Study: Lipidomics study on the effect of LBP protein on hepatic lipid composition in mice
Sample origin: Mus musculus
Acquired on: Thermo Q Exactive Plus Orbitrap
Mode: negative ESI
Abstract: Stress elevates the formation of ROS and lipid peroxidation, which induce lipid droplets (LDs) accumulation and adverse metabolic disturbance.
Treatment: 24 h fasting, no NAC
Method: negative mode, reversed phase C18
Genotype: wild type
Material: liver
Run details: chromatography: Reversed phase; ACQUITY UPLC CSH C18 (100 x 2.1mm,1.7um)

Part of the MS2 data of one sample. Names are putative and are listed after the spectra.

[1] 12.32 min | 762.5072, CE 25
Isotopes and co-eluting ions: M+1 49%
112.9852  7 | 116.9275  16 | 117.0183  8 (C4H5O4-) | 140.0117  8 (C2H7NO4P-) | 196.0376  5 (C5H11NO5P-) | 255.2326  81 (C16H31O2-) | 283.2429  43 (C21H31-) | 301.1985  7 |
301.2379  7 (C17H33O4-) | 327.2328  100 (C22H31O2-) | 452.2804  15 (C28H38NO4-) | 511.4200  4 | 597.0449  4 | 762.5039  47 (C43H73NO8P- precursor)
[2] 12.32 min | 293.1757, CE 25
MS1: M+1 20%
102.0056  1 | 193.1592  15 (C13H21O- (C4H4O3 lost)) | 220.1467  20 (C14H20O2-•) | 221.1296  3 | 221.1542  72 (C14H21O2- (C3H4O2 lost)) | 236.0774  3 | 236.1052  100 (C13H16O4-•) | 236.1269  2 |
236.1327  4 | 249.1860  10 (C16H25O2- (CO2 lost)) | 293.1765  45 (C17H25O4- precursor)
[3] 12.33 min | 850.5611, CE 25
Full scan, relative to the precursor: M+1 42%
110.9442  8 | 168.0428  6 (C4H11NO4P-) | 229.1953  7 (C17H25-) | 255.2326  70 (C16H31O2-) | 283.2422  35 (C21H31-) | 301.2383  10 (C17H33O4-) | 303.2388  7 | 327.2332  96 (C22H31O2-) |
328.6516  7 | 410.6990  7 | 480.3085  17 (C23H47NO7P-) | 790.5397  100 (C45H77NO8P- (C2H4O2 lost)) | 798.6642  10 | 800.6746  48
[4] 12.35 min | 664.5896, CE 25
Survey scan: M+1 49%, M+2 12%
235.2065  4 | 261.2220  4 | 321.3157  3 | 338.3428  4 | 339.3272  2 | 362.3427  2 | 364.3584  14 (C24H46NO-) | 380.3529  2 |
570.5591  2 | 586.5579  3 | 588.5730  6 (C39H74NO2- (C2H4O3 lost)) | 618.5830  100 (C40H76NO3- (CH2O2 lost))
[5] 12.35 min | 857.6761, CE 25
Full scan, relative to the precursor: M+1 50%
78.9579  2 | 168.0424  9 (C4H11NO4P-) | 797.6542  100 (C46H90N2O6P- (C2H4O2 lost)) | 811.6756  1
[6] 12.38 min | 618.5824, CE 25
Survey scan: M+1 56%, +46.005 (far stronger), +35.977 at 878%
235.2064  13 (C16H27O-) | 261.2222  12 (C18H29O-) | 264.2334  2 (C17H30NO-) | 296.2598  1 | 321.3162  9 (C22H41O-) | 338.3429  10 (C22H44NO-) | 339.3266  7 (C22H43O2-) | 362.3428  3 (C24H44NO-) |
364.3584  42 (C24H46NO-) | 380.3535  8 (C24H46NO2-) | 570.5621  5 (C39H72NO- (CH4O2 lost)) | 586.5576  8 (C39H72NO2- (CH4O lost)) | 588.5732  14 (C39H74NO2- (CH2O lost)) | 618.5831  100 (C40H76NO3- precursor)
[7] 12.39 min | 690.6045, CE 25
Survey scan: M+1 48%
77.9164  1 | 235.2058  2 | 237.2218  3 | 263.2377  3 | 301.2411  2 | 362.3429  2 | 363.3275  4 | 388.3574  12 (C26H46NO-) |
390.3758  4 | 404.3557  2 | 596.5820  2 | 612.5711  3 | 614.5888  5 (C41H76NO2- (C2H4O3 lost)) | 644.5995  100 (C42H78NO3- (CH2O2 lost))
[8] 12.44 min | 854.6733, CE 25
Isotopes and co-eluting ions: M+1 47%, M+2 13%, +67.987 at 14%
89.0232  24 | 101.0234  23 (C4H5O3-) | 113.0234  13 (C5H5O3-) | 119.0338  15 | 143.0334  4 | 179.0554  6 (C6H11O6-) | 208.0643  7 | 283.2638  16 (C18H35O2-) |
303.2333  46 (C20H31O2-) | 365.3410  5 | 390.3753  6 | 646.6150  89 (C42H80NO3-) | 794.5720  28 | 808.6677  100 (C48H90NO8- (CH2O2 lost))
[9] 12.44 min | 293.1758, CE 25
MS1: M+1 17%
193.1591  11 (C13H21O- (C4H4O3 lost)) | 207.1389  1 | 220.1467  18 (C14H20O2-•) | 221.1543  70 (C14H21O2- (C3H4O2 lost)) | 236.0770  3 | 236.1051  100 (C13H16O4-•) | 236.1327  3 | 237.1153  1 |
249.1871  6 | 293.1772  42 (C17H25O4- precursor)
[10] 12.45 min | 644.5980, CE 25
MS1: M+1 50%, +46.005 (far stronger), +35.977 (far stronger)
235.2064  6 (C16H27O-) | 237.2222  7 (C16H29O-) | 261.2222  5 (C18H29O-) | 263.2380  7 (C18H31O-) | 347.3318  5 (C24H43O-) | 362.3429  6 (C24H44NO-) | 364.3584  5 (C24H46NO-) | 388.3586  28 (C26H46NO-) |
390.3740  21 (C26H48NO-) | 404.3535  4 (C26H46NO2-) | 596.5780  5 (C41H74NO- (CH4O2 lost)) | 612.5734  9 (C41H74NO2- (CH4O lost)) | 614.5887  14 (C41H76NO2- (CH2O lost)) | 644.5990  100 (C42H78NO3- precursor)
[11] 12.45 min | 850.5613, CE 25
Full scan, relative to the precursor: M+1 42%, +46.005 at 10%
190.0047  5 | 217.0215  5 | 240.0819  5 (C18H10N-) | 255.2323  64 (C16H31O2-) | 283.2422  41 (C21H31-) | 301.2108  15 | 301.2455  6 | 303.2354  8 |
305.2488  8 (C20H33O2-) | 327.2328  100 (C22H31O2-) | 480.3116  18 (C30H42NO4-) | 712.4506  7 | 790.5361  99 | 800.6500  6
[12] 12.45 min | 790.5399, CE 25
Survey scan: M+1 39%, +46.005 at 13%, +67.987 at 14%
144.9911  17 (CH6O6P-) | 145.0855  7 | 196.0374  6 (C5H11NO5P-) | 221.8317  5 | 229.1964  13 (C17H25-) | 255.2336  8 (C16H31O2-) | 283.2378  16 | 283.2704  48 |
301.2103  14 | 301.2458  6 | 327.2328  100 (C22H31O2-) | 480.3107  21 (C30H42NO4-) | 623.9958  6 | 790.5407  47 (C45H77NO8P- precursor)
[13] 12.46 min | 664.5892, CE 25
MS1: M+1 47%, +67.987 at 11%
235.2064  3 | 261.2223  4 | 301.2133  3 | 321.3155  3 | 338.3428  4 | 339.3281  3 | 364.3590  13 (C24H46NO-) | 380.3556  2 |
586.5562  2 | 588.5756  6 | 611.4207  1 | 618.5836  100 (C40H76NO3- (CH2O2 lost))
[14] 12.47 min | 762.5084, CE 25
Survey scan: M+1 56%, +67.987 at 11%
117.0179  4 | 140.0111  7 (C2H7NO4P-) | 229.1965  6 (C17H25-) | 255.2328  82 (C16H31O2-) | 269.8236  5 | 270.7935  4 | 283.2430  39 (C21H31-) | 301.2260  21 |
327.2324  100 (C22H31O2-) | 425.5098  5 | 446.2842  5 | 452.2799  20 (C28H38NO4-) | 757.0516  5 | 762.5110  53 (C43H73NO8P- precursor)
[15] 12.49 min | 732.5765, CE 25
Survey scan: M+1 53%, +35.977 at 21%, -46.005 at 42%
87.0075  16 | 112.9845  100 (C2H2NaO4-) | 144.9364  2 | 249.8484  2 | 301.2191  7 | 453.3934  2 | 574.6124  2 | 575.5486  2 |
634.9518  2 | 637.3333  3
[16] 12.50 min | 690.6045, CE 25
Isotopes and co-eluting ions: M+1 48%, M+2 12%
235.2074  2 | 237.2233  2 | 263.2389  3 | 301.2091  2 | 301.2448  2 | 363.3269  2 | 364.3544  2 | 365.3432  2 |
388.3587  9 (C26H46NO-) | 390.3757  7 | 596.5825  2 | 612.5737  2 | 614.5886  7 (C41H76NO2- (C2H4O3 lost)) | 644.5995  100 (C42H78NO3- (CH2O2 lost))
[17] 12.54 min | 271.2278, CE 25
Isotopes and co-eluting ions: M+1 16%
225.2223  7 (C15H29O- (CH2O2 lost)) | 253.1808  3 | 271.2279  100 (C16H31O3- precursor)
[18] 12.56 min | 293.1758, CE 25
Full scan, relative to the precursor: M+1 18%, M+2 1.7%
76.0911  1 | 193.1592  12 (C13H21O- (C4H4O3 lost)) | 220.1468  18 (C14H20O2-•) | 221.1287  2 | 221.1542  71 (C14H21O2- (C3H4O2 lost)) | 236.0770  2 | 236.1051  100 (C13H16O4-•) | 236.1332  1 |
249.1857  5 (C16H25O2- (CO2 lost)) | 293.1770  41 (C17H25O4- precursor)
[19] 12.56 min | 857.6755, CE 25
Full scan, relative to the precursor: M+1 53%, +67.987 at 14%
78.9577  2 | 168.0424  10 (C4H11NO4P-) | 797.6550  100 (C46H90N2O6P- (C2H4O2 lost))
[20] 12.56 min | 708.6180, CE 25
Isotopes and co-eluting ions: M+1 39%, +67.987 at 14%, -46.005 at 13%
87.0074  2 | 89.0235  5 (C3H5O3-) | 112.9845  9 | 129.1516  2 | 301.1943  3 | 301.2279  10 | 406.3682  3 | 614.5872  4 |
622.9554  2 | 662.6093  100 (C42H80NO4- (CH2O2 lost))

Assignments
1 (762.5072): phosphatidylethanolamine; PE 16:0_22:6; C43H74NO8P; [M-H]-.
2 (293.1757): The ion is C17H25O4-. (p = 1.00)
3 (850.5611): PC 16:0_22:6, C46H80NO8P, [M+HCOO]-; phosphatidylcholine by its class-specific fragments.
4 (664.5896): The ion is C41H78NO5-. Class: Fatty Acyls.
5 (857.6761): Lipid SM 42:2;O2 (C47H93N2O6P, [M+HCOO]-); chains and positions are not fixed.
6 (618.5824): The ion is C40H76NO3-.
7 (690.6045): The ion is C43H80NO5-. (p = 1.00)
8 (854.6733): The ion is C49H92NO10-. (p = 1.00)
9 (293.1758): The ion is C17H25O4-.
10 (644.5980): The ion is C42H78NO3-. Class: Sphingolipids.
11 (850.5613): Head-group and chain ions give phosphatidylcholine: PC 16:0_22:6, C46H80NO8P, [M+HCOO]-. Chain lengths come from the fragments; sn-positions and double-bond positions are open.
12 (790.5399): Ion C45H77NO8P-, likely [M-H]- of C45H78NO8P; structure open. (p = 0.96)
13 (664.5892): The ion is C41H78NO5-. Class: Fatty Acyls.
14 (762.5084): phosphatidylethanolamine; PE 16:0_22:6; C43H74NO8P; [M-H]-.
15 (732.5765): The ion is C42H79NNaO7-. Another ion of the same compound would help confirm this.
16 (690.6045): The ion is C43H80NO5-. (p = 1.00)
17 (271.2278): The ion is C16H31O3-. Class: Fatty Acyls. (p = 0.98)
18 (293.1758): The ion is C17H25O4-. (p = 1.00)
19 (857.6755): Lipid SM 42:2;O2 (C47H93N2O6P, [M+HCOO]-); chains and positions are not fixed.
20 (708.6180): The ion is C43H82NO6-. Class: Sphingolipids.
